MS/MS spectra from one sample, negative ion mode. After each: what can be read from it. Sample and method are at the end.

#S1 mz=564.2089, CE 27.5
564.2086 [1.00](precursor) 128.0353 [0.69](C5H6NO3-) 102.0560 [0.35](C4H8NO2-) 225.0776 [0.29](C11H13O5-) 151.0398 [0.19](C8H7O3-) 84.0455 [0.17](C4H6NO-) 146.0460 [0.16](C5H8NO4-) 59.0137 [0.07](C2H3O2-) 239.0921 [0.07](C12H15O5-) 165.0555 [0.05](C9H9O3-)
C27H34NO12- fits the precursor and fragments; [M-H]- of C27H35NO12. Structure not assigned.

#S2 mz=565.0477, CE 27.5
78.9590 [1.00](O3P-) 565.0479 [0.61](precursor) 96.9695 [0.59](H2O4P-) 323.0291 [0.42](C9H12N2O9P-) 158.9252 [0.19] 111.0200 [0.13](C4H3N2O2-) 272.9568 [0.13] 241.0122 [0.10](C6H10O8P-) 211.0013 [0.10](C5H8O7P-) 150.9799 [0.09](C3H4O5P-)
C15H24N2O17P2, seen as [M-H]-. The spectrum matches Uridine diphosphate glucose, O=c1ccn(C2OC(COP(=O)(O)OP(=O)(O)OC3OC(CO)C(O)C(O)C3O)C(O)C2O)c(=O)[nH]1 (MSI level 2). Regioisomers cannot be ruled out by MS2. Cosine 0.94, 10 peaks.

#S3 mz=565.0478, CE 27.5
78.9589 [1.00](O3P-) 565.0475 [0.65](precursor) 96.9694 [0.56](H2O4P-) 323.0285 [0.48](C9H12N2O9P-) 158.9250 [0.23] 241.0119 [0.13](C6H10O8P-) 111.0197 [0.12](C4H3N2O2-) 272.9573 [0.11](C5H7O9P2-) 211.0010 [0.08] 138.9800 [0.07](C2H4O5P-)
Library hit: Uridine diphosphate glucose; C15H24N2O17P2; [M-H]-; O=c1ccn(C2OC(COP(=O)(O)OP(=O)(O)OC3OC(CO)C(O)C(O)C3O)C(O)C2O)c(=O)[nH]1. Isomers are not excluded. Belongs to Pyrimidine nucleotides.

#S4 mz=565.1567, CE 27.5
239.0560 [1.00](C11H11O6-) 179.0344 [0.59](C9H7O4-) 177.0558 [0.39](C10H9O3-) 78.9589 [0.34] 96.9693 [0.30] 149.0610 [0.19](C9H9O2-) 323.0276 [0.18] 107.0499 [0.09](C7H7O-) 133.0650 [0.08] 241.0114 [0.06]
The ion is C26H29O14-.
Possible structures for C26H30O14 [M-H]- (probability): 10-O-Caffeoyl-6-epiferetoside, COC(=O)C1=COC(OC2OC(CO)C(O)C(O)C2O)C2C(COC(=O)C=Cc3ccc(O)c(O)c3)=CC(O)C12 (0.35); CC(=O)OCC12OC1C(OC(=O)c1ccc(OC(C)=O)cc1)C1C=COC(OC3OC(CO)C(O)C(O)C3O)C12 (0.07); other (0.58)

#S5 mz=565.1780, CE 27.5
59.0138 [1.00](C2H3O2-) 89.0243 [1.00](C3H5O3-) 101.0244 [0.86](C4H5O3-) 71.0138 [0.85](C3H3O2-) 179.0562 [0.80](C6H11O6-) 113.0244 [0.68](C5H5O3-) 78.9591 [0.64] 221.0663 [0.60](C8H13O7-) 96.9693 [0.46] 161.0458 [0.40](C6H9O5-)
The ion is C23H33O16-.

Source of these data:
Species named by the depositors: Selaginella moellendorffii
MS platform: Q Exactive
Dataset: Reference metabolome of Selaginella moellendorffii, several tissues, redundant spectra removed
